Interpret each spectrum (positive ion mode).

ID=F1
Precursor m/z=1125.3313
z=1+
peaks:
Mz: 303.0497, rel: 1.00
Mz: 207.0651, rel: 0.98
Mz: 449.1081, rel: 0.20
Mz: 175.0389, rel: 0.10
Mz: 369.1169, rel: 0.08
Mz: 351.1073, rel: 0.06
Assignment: Ion formula C50H61O29+; adduct and structure open. Likely class: Flavonoids. RT = 243 s.
Peaks: m/z 175.0389 C10H7O3+ | m/z 207.0651 C11H11O4+ | m/z 303.0497 C15H11O7+ | m/z 351.1073 C17H19O8+ | m/z 369.1169 C17H21O9+ | m/z 449.1081 C21H21O11+

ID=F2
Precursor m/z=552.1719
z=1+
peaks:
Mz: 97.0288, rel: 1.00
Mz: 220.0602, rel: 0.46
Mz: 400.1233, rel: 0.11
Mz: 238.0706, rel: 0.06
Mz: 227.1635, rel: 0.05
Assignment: Ion formula C25H30NO13+; adduct and structure open. Likely class: Organooxygen compounds. RT = 231 s.
Peaks: m/z 97.0288 C5H5O2+ | m/z 220.0602 C11H10NO4+ | m/z 227.1635 C13H23O3+ | m/z 238.0706 C11H12NO5+ | m/z 400.1233 C17H22NO10+ loss of C8H8O3

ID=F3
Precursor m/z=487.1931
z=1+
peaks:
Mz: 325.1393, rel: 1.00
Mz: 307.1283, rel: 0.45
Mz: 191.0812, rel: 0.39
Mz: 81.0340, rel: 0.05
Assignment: Ion formula C21H31N2O11+; adduct and structure open. RT = 226 s.
Peaks: m/z 81.0340 C5H5O+ | m/z 191.0812 C10H11N2O2+ | m/z 307.1283 C15H19N2O5+ loss of C6H12O6 | m/z 325.1393 C15H21N2O6+ loss of C6H10O5

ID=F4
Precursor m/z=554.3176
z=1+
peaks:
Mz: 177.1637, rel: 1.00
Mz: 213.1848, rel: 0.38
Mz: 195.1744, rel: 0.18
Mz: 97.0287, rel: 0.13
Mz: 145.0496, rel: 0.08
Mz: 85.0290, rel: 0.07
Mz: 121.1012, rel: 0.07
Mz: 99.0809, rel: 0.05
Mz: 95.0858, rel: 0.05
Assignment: C25H48NO12+; most likely C25H44O12 as [M+NH4]+. No structure assigned. RT = 237 s.
Peaks: m/z 85.0290 C4H5O2+ | m/z 95.0858 C7H11+ | m/z 97.0287 C5H5O2+ | m/z 99.0809 C6H11O+ | m/z 121.1012 C9H13+ | m/z 145.0496 C6H9O4+ | m/z 177.1637 C13H21+ | m/z 195.1744 C13H23O+ | m/z 213.1848 C13H25O2+

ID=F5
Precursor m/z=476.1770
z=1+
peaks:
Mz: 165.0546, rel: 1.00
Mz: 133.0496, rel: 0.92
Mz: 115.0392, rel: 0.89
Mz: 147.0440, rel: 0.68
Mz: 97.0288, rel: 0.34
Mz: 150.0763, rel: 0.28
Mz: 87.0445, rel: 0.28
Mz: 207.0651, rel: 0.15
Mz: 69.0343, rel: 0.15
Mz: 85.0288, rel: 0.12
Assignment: Ion formula C20H30NO12+; adduct and structure open. RT = 222 s.
Peaks: m/z 69.0343 C4H5O+ | m/z 85.0288 C4H5O2+ | m/z 87.0445 C4H7O2+ | m/z 97.0288 C5H5O2+ | m/z 115.0392 C5H7O3+ | m/z 133.0496 C5H9O4+ | m/z 147.0440 C9H7O2+ | m/z 150.0763 C5H12NO4+ | m/z 165.0546 C9H9O3+ | m/z 207.0651 C11H11O4+

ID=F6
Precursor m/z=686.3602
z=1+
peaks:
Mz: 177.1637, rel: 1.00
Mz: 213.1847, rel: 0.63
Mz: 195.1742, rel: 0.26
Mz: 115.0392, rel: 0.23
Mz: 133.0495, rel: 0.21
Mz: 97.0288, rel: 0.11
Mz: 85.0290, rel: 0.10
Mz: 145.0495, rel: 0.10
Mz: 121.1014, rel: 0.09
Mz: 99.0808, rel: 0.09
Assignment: C30H56NO16+; most likely C30H52O16 as [M+NH4]+. No structure assigned. Likely class: Prenol lipids. RT = 232 s.
Peaks: m/z 85.0290 C4H5O2+ | m/z 97.0288 C5H5O2+ | m/z 99.0808 C6H11O+ | m/z 115.0392 C5H7O3+ | m/z 121.1014 C9H13+ | m/z 133.0495 C5H9O4+ | m/z 145.0495 C6H9O4+ | m/z 177.1637 C13H21+ | m/z 195.1742 C13H23O+ | m/z 213.1847 C13H25O2+

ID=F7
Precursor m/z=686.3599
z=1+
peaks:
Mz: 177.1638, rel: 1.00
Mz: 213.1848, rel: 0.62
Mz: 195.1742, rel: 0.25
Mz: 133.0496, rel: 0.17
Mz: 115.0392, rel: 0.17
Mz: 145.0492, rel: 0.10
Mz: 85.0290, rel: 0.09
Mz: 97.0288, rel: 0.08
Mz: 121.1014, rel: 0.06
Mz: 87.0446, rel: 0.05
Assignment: C30H56NO16+; most likely C30H52O16 as [M+NH4]+. No structure assigned. Likely class: Prenol lipids. RT = 234 s.
Peaks: m/z 85.0290 C4H5O2+ | m/z 87.0446 C4H7O2+ | m/z 97.0288 C5H5O2+ | m/z 115.0392 C5H7O3+ | m/z 121.1014 C9H13+ | m/z 133.0496 C5H9O4+ | m/z 145.0492 C6H9O4+ | m/z 177.1638 C13H21+ | m/z 195.1742 C13H23O+ | m/z 213.1848 C13H25O2+

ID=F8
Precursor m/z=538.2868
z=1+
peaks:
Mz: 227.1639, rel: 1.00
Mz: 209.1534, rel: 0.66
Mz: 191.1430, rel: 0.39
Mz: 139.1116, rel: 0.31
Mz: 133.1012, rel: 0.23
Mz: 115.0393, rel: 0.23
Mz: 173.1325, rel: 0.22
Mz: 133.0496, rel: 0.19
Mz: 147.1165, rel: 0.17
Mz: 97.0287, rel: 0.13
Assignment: C24H44NO12+; most likely C24H40O12 as [M+NH4]+. No structure assigned. RT = 230 s.
Peaks: m/z 97.0287 C5H5O2+ | m/z 115.0393 C5H7O3+ | m/z 133.0496 C5H9O4+ | m/z 133.1012 C10H13+ | m/z 139.1116 C9H15O+ | m/z 147.1165 C11H15+ | m/z 173.1325 C13H17+ | m/z 191.1430 C13H19O+ | m/z 209.1534 C13H21O2+ | m/z 227.1639 C13H23O3+

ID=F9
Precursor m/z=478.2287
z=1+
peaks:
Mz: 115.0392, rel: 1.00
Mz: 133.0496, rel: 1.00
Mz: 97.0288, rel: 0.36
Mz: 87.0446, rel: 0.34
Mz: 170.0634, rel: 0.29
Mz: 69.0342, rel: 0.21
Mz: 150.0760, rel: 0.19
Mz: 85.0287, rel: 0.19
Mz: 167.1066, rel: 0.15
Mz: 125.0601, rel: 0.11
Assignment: C21H36NO11+; most likely C21H32O11 as [M+NH4]+. No structure assigned. RT = 239 s.
Peaks: m/z 69.0342 C4H5O+ | m/z 85.0287 C4H5O2+ | m/z 87.0446 C4H7O2+ | m/z 97.0288 C5H5O2+ | m/z 115.0392 C5H7O3+ | m/z 125.0601 C7H9O2+ | m/z 133.0496 C5H9O4+ | m/z 150.0760 C5H12NO4+ | m/z 167.1066 C10H15O2+

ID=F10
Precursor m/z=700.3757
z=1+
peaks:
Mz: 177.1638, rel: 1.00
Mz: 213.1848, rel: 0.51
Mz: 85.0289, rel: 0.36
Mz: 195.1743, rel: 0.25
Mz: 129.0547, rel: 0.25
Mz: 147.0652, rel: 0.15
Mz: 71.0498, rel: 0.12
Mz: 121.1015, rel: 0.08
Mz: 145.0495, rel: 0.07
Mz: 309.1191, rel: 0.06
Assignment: C31H58NO16+; most likely C31H54O16 as [M+NH4]+. No structure assigned. RT = 236 s.
Peaks: m/z 71.0498 C4H7O+ | m/z 85.0289 C4H5O2+ | m/z 121.1015 C9H13+ | m/z 129.0547 C6H9O3+ | m/z 145.0495 C6H9O4+ | m/z 147.0652 C6H11O4+ | m/z 177.1638 C13H21+ | m/z 195.1743 C13H23O+ | m/z 213.1848 C13H25O2+ | m/z 309.1191 C12H21O9+

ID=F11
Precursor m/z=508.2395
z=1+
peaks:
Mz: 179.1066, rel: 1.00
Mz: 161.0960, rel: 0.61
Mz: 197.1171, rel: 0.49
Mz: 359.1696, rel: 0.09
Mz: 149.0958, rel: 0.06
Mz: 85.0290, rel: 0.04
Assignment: C22H38NO12+; most likely C22H34O12 as [M+NH4]+. No structure assigned. RT = 234 s.
Peaks: m/z 85.0290 C4H5O2+ | m/z 149.0958 C10H13O+ | m/z 161.0960 C11H13O+ | m/z 179.1066 C11H15O2+ | m/z 197.1171 C11H17O3+ | m/z 359.1696 C17H27O8+ loss of C5H11NO4

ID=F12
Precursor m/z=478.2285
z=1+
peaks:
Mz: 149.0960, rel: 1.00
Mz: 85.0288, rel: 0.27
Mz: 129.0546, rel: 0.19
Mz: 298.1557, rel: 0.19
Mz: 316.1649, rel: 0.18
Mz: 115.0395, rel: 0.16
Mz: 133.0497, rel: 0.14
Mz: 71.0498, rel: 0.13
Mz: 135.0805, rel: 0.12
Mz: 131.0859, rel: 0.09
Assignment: C21H36NO11+; most likely C21H32O11 as [M+NH4]+. No structure assigned. RT = 228 s.
Peaks: m/z 71.0498 C4H7O+ | m/z 85.0288 C4H5O2+ | m/z 115.0395 C5H7O3+ | m/z 129.0546 C6H9O3+ | m/z 131.0859 C10H11+ | m/z 133.0497 C5H9O4+ | m/z 135.0805 C9H11O+ | m/z 149.0960 C10H13O+ | m/z 298.1557 C19H22O3+•
Candidates for C21H32O11 [M+NH4]+, with the chance of each: Patriridoside H, C=C1COC2(COC3OC(COC4OCC(O)(CO)C4O)C(O)C(O)C3O)C(C)=CCC12: 13% | CC(CO)c1ccc(COC2OC(COC3OCC(O)(CO)C3O)C(O)C(O)C2O)cc1 (in silico): 4% | none of these: 83%

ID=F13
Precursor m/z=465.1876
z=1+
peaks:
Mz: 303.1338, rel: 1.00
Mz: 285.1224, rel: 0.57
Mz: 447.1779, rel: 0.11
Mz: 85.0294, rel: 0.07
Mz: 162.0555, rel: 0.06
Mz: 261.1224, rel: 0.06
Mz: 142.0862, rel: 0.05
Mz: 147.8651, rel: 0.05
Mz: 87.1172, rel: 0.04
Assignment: C22H29N2O9+; most likely C22H28N2O9 as [M+H]+. No structure assigned. RT = 226 s.
Peaks: m/z 85.0294 C4H5O2+ | m/z 87.1172 C6H15+ | m/z 142.0862 C7H12NO2+ | m/z 162.0555 C9H8NO2+ | m/z 261.1224 C14H17N2O3+ | m/z 285.1224 C16H17N2O3+ loss of C6H12O6 | m/z 303.1338 C16H19N2O4+ loss of C6H10O5 | m/z 447.1779 C22H27N2O8+ loss of H2O

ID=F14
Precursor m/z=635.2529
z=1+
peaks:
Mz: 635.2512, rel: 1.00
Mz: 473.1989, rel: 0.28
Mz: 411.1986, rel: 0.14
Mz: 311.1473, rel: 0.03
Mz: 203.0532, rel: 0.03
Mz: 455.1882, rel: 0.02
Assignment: C26H44NaO16+; most likely C26H44O16 as [M+Na]+. No structure assigned. RT = 241 s.
Peaks: m/z 203.0532 C6H12NaO6+ | m/z 311.1473 C14H24NaO6+ | m/z 411.1986 C19H32NaO8+ | m/z 455.1882 C20H32NaO10+ loss of C6H12O6 | m/z 473.1989 C20H34NaO11+ loss of C6H10O5 | m/z 635.2512 C26H44NaO16+ precursor
Candidates for C26H44O16 [M+Na]+, with the chance of each: CC(CC=CCC(C)C(CC(=O)O)OC1OC(CO)C(O)C(O)C1O)C(CC(=O)O)OC1OC(CO)C(O)C(O)C1O: 19% | none of these: 81%

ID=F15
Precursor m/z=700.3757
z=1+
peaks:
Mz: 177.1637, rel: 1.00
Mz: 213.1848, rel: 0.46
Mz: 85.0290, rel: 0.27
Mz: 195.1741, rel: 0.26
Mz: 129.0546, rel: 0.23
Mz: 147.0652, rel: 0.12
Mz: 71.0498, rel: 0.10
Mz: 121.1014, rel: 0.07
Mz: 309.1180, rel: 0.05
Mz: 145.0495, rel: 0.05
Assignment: C31H58NO16+; most likely C31H54O16 as [M+NH4]+. No structure assigned. RT = 237 s.
Peaks: m/z 71.0498 C4H7O+ | m/z 85.0290 C4H5O2+ | m/z 121.1014 C9H13+ | m/z 129.0546 C6H9O3+ | m/z 145.0495 C6H9O4+ | m/z 147.0652 C6H11O4+ | m/z 177.1637 C13H21+ | m/z 195.1741 C13H23O+ | m/z 213.1848 C13H25O2+ | m/z 309.1180 C12H21O9+

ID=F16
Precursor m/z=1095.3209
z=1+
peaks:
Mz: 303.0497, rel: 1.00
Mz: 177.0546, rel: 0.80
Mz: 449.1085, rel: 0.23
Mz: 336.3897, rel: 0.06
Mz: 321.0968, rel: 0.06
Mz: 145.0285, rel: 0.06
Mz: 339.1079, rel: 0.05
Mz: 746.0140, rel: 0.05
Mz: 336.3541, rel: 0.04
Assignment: C49H59O28+; most likely C49H58O28 as [M+H]+. No structure assigned. Likely class: Flavonoids. RT = 244 s.
Peaks: m/z 145.0285 C9H5O2+ | m/z 177.0546 C10H9O3+ | m/z 303.0497 C15H11O7+ | m/z 321.0968 C16H17O7+ | m/z 339.1079 C16H19O8+ | m/z 449.1085 C21H21O11+

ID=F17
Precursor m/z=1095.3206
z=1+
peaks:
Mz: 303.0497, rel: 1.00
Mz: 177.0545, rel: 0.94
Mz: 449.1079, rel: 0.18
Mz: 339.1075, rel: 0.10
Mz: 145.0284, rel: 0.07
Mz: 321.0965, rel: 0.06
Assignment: Ion formula C49H59O28+; adduct and structure open. Likely class: Flavonoids. RT = 245 s.
Peaks: m/z 145.0284 C9H5O2+ | m/z 177.0545 C10H9O3+ | m/z 303.0497 C15H11O7+ | m/z 321.0965 C16H17O7+ | m/z 339.1075 C16H19O8+ | m/z 449.1079 C21H21O11+

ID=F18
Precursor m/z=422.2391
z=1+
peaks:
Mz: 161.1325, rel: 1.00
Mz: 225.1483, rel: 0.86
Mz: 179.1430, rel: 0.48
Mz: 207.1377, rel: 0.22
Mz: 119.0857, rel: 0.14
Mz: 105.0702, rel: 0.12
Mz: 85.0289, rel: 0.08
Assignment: C19H36NO9+; most likely C19H32O9 as [M+NH4]+. No structure assigned. RT = 243 s.
Peaks: m/z 85.0289 C4H5O2+ | m/z 105.0702 C8H9+ | m/z 119.0857 C9H11+ | m/z 161.1325 C12H17+ | m/z 179.1430 C12H19O+ | m/z 207.1377 C13H19O2+ | m/z 225.1483 C13H21O3+ loss of C6H15NO6

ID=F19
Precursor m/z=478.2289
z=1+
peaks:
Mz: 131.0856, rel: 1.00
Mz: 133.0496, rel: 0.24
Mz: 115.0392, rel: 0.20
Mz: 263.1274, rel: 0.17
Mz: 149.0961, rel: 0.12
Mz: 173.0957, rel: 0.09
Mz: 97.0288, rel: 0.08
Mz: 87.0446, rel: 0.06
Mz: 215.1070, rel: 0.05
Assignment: C21H36NO11+; most likely C21H32O11 as [M+NH4]+. No structure assigned. RT = 222 s.
Peaks: m/z 87.0446 C4H7O2+ | m/z 97.0288 C5H5O2+ | m/z 115.0392 C5H7O3+ | m/z 131.0856 C10H11+ | m/z 133.0496 C5H9O4+ | m/z 149.0961 C10H13O+ | m/z 173.0957 C12H13O+ | m/z 215.1070 C14H15O2+

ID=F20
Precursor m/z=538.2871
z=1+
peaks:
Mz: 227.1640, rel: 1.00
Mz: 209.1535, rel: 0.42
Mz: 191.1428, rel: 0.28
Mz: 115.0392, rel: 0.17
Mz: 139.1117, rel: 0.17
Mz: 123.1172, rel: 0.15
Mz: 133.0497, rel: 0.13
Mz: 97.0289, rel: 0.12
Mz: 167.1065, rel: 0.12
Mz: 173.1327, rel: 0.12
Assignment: C24H44NO12+; most likely C24H40O12 as [M+NH4]+. No structure assigned. RT = 228 s.
Peaks: m/z 97.0289 C5H5O2+ | m/z 115.0392 C5H7O3+ | m/z 123.1172 C9H15+ | m/z 133.0497 C5H9O4+ | m/z 139.1117 C9H15O+ | m/z 167.1065 C10H15O2+ | m/z 173.1327 C13H17+ | m/z 191.1428 C13H19O+ | m/z 209.1535 C13H21O2+ | m/z 227.1640 C13H23O3+

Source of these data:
Species: Cereus peruvianus
Instrument: Orbitrap Fusion
Study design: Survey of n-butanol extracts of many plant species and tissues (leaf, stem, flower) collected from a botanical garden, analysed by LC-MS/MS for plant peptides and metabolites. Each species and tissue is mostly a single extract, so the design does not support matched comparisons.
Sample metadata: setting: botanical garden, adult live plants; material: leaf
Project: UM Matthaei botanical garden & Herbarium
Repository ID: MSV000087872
